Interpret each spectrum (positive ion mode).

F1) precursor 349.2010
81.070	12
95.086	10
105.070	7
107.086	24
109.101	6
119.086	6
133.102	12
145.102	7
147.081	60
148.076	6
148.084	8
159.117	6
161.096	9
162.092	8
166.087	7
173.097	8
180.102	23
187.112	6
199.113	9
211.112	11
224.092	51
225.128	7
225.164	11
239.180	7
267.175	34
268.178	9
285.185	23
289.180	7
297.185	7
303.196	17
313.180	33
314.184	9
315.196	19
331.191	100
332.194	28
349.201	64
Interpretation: The ion is C20H29O5+. tR 3.0 min.

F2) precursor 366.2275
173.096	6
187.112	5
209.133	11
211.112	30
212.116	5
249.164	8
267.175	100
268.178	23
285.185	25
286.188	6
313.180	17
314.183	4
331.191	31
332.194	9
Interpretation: Fragments: 331.191 C20H27O4+, 285.185 C19H25O2+, 267.175 C19H23O+. C20H32NO5+; most likely C20H28O5 as [M+NH4]+. No structure assigned. tR 3.2 min.

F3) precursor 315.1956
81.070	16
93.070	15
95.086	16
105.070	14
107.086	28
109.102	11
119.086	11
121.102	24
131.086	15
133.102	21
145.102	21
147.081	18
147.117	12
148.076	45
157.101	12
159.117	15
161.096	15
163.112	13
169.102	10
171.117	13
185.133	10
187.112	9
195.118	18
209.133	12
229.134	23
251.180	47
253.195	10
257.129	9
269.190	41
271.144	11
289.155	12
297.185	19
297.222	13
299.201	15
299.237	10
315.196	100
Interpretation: The ion is C20H27O3+. tR 3.0 min.

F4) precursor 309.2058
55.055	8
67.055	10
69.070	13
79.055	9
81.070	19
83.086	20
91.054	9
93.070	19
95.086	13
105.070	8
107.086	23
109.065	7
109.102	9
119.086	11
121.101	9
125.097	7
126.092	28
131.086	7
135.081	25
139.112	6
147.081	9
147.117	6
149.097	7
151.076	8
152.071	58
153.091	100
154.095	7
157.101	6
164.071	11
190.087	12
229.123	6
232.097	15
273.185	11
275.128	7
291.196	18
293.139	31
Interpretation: Fragments: 153.091 C9H13O2+, 135.081 C9H11O+, 107.086 C8H11+. The ion is C18H29O4+. tR 3.0 min.

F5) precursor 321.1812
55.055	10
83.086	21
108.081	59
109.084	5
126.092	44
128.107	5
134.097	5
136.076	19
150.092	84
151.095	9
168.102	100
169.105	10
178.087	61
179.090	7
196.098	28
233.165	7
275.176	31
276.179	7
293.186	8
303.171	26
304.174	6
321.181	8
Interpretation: The ion is C17H25N2O4+. tR 3.1 min.

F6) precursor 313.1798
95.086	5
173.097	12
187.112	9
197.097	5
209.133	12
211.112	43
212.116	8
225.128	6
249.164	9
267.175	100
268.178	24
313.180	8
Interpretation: Assigned ions: 267.175 C19H23O+, 249.164 C19H21+, 211.112 C15H15O+, 209.133 C16H17+, 187.112 C13H15O+, 173.097 C12H13O+. The ion is C20H25O3+. tR 3.2 min.

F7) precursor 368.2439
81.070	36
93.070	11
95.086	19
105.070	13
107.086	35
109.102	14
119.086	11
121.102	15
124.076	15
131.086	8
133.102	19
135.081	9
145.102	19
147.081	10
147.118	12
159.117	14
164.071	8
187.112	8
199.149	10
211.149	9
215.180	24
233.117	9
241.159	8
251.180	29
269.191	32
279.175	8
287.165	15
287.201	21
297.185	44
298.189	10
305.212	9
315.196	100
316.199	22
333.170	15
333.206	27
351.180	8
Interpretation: C20H34NO5+; most likely C20H30O5 as [M+NH4]+. No structure assigned. tR 3.1 min.

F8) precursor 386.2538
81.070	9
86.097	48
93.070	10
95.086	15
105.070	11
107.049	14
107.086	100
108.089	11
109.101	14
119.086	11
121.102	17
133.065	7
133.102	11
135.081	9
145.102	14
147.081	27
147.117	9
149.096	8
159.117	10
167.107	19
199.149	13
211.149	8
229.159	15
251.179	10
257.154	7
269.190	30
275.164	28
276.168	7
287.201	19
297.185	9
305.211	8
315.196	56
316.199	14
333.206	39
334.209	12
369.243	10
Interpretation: The ion is C20H36NO6+. Class: Prenol lipids. tR 3.1 min.

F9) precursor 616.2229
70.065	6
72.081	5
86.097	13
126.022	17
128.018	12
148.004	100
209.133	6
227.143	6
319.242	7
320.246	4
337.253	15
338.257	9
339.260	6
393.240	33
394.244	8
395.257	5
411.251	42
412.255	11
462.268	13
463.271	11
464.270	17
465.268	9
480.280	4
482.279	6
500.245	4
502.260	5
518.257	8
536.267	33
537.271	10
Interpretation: C26H43NNaO10S2+; most likely C26H43NO10S2 as [M+Na]+. No structure assigned. tR 2.9 min.

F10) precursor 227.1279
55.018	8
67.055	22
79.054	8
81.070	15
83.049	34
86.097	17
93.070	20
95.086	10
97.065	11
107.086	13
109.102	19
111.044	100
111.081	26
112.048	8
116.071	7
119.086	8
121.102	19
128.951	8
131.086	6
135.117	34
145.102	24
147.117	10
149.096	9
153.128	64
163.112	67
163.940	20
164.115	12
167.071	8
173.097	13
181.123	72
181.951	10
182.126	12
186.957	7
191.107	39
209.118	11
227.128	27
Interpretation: Level 4: C12H19O4+. tR 3.0 min.

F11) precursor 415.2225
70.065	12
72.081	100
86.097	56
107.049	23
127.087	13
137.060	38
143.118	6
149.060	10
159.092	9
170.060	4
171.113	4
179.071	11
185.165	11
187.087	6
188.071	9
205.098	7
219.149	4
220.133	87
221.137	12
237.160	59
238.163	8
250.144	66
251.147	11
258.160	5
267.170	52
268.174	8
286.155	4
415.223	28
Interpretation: C23H31N2O5+; most likely C23H30N2O5 as [M+H]+. No structure assigned. Class: Phenols. tR 2.7 min.
Candidates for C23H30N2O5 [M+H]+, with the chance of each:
  COc1cc(CCC(=O)NCCCCNC(=O)CCc2ccc(O)cc2)ccc1O (in silico), p=21%
  none of these, p=79%

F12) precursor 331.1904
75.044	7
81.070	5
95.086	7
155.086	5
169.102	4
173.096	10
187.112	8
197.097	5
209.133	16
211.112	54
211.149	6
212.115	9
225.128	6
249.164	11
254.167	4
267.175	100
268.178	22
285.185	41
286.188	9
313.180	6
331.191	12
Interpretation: The ion is C20H27O4+. tR 3.2 min.

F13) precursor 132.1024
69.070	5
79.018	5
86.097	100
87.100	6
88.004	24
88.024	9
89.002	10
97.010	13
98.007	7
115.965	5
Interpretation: Assigned ions: 86.097 C5H12N+, 69.070 C5H9+. C6H14NO2+; most likely C6H13NO2 as [M+H]+. No structure assigned. Class: Carboxylic acids and derivatives. tR 3.2 min.
Candidates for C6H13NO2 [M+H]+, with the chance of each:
  Leucine, CC(C)CC(N)C(=O)O, p=7%
  Isoleucine, CCC(C)C(N)C(=O)O, p=6%
  Norleucine, CCCCC(N)C(=O)O, p=4%
  none of these, p=83%

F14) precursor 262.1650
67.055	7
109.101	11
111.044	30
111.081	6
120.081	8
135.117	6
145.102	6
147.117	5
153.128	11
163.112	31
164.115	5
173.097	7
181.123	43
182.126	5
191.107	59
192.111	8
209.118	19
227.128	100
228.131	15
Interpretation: C12H24NO5+; most likely C12H20O5 as [M+NH4]+. No structure assigned. tR 3.0 min.
Candidates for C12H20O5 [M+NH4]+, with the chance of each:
  4-Oxododecanedioic acid, O=C(O)CCCCCCCC(=O)CCC(=O)O, p=30%
  6-Oxododecanedioic acid, O=C(O)CCCCCC(=O)CCCCC(=O)O, p=4%
  none of these, p=66%

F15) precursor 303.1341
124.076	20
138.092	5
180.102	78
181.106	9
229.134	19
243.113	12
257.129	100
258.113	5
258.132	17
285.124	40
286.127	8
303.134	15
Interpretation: Main product ions: 257.129 C15H17N2O2+, 180.102 C10H14NO2+. The ion is C16H19N2O4+. tR 3.0 min.

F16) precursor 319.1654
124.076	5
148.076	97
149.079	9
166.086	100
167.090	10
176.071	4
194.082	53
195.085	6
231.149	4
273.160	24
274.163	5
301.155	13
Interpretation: The ion is C17H23N2O4+. tR 2.9 min.

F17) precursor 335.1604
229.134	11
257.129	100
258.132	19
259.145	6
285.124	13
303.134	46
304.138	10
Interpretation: C17H23N2O5+; most likely C17H22N2O5 as [M+H]+. No structure assigned. tR 2.9 min.

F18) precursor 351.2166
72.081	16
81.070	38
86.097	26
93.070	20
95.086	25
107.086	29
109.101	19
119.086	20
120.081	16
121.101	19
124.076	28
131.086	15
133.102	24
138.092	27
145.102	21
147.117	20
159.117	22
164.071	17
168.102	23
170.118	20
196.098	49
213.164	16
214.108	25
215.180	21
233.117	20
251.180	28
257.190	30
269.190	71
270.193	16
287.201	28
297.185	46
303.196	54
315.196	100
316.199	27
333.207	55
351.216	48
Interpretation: Precursor ion composition C20H31O5+; no structure assigned. tR 2.8 min.

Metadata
Sample origin: Mus musculus
MS platform: Q-Exactive
Material: feces
Data set: assorted dataset
Accession: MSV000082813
